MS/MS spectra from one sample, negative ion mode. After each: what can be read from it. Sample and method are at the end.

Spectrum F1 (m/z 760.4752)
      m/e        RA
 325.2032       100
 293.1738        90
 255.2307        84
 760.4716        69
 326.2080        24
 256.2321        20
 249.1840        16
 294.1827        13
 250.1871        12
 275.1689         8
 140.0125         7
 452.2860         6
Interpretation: Peaks explained: 294.1827 C13H29NO4P-, 293.1738 C17H25O4-, 255.2307 C16H31O2-, 249.1840 C16H25O2-. C39H71NO11P-; most likely C39H72NO11P as [M-H]-. No structure assigned. Class: Glycerophospholipids. Retention time: 166 s. CE 20.

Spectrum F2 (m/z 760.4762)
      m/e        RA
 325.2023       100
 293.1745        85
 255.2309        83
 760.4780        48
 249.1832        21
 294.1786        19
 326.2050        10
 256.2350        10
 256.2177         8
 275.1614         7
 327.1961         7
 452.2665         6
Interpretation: C39H71NO11P-; most likely C39H72NO11P as [M-H]-. No structure assigned. Retention time: 167 s. CE 20.

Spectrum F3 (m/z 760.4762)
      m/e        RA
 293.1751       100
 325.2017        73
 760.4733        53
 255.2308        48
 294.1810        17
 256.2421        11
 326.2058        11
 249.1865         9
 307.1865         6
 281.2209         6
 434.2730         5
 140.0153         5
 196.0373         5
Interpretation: C39H71NO11P-; most likely C39H72NO11P as [M-H]-. No structure assigned. Retention time: 167 s. CE 20.

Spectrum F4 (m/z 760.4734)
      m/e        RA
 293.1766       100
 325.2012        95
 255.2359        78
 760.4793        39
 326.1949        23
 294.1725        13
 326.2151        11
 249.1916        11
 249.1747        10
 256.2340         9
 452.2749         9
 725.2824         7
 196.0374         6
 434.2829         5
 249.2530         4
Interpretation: Peaks explained: 326.1949 C17H28NO5-, 325.2012 C18H29O5-, 294.1725 C16H24NO4-, 293.1766 C17H25O4-. C39H71NO11P-; most likely C39H72NO11P as [M-H]-. No structure assigned. Retention time: 168 s. CE 20.
Ranked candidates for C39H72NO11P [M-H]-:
- 21% CCCCCCCCCCCCCCCC(=O)OCC(COP(=O)(O)OCCN)OC(=O)CC=CCC1C(O)CC(O)C1C=CC(O)CCCCC
- 5% CCCCCCCCCCCCCCCC(=O)OC(COC(=O)CC=CCC1C(O)CC(O)C1C=CC(O)CCCCC)COP(=O)(O)OCCN
- 74% something else

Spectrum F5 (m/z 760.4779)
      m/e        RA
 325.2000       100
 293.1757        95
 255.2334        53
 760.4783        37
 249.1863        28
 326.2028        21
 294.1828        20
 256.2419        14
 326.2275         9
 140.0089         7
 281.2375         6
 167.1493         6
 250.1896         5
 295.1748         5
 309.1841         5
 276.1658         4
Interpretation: Fragments: 325.2000 C18H29O5-, 293.1757 C17H25O4-. C39H71NO11P-; most likely C39H72NO11P as [M-H]-. No structure assigned. Retention time: 168 s. CE 20.

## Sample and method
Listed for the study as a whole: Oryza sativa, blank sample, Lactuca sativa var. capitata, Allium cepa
Instrument: Waters Xevo G2 Q-Tof
Sample: organism: Allium ampeloprasum; tissue: leaf, stem; growth med: soil (promix and vermiculite)
Dataset: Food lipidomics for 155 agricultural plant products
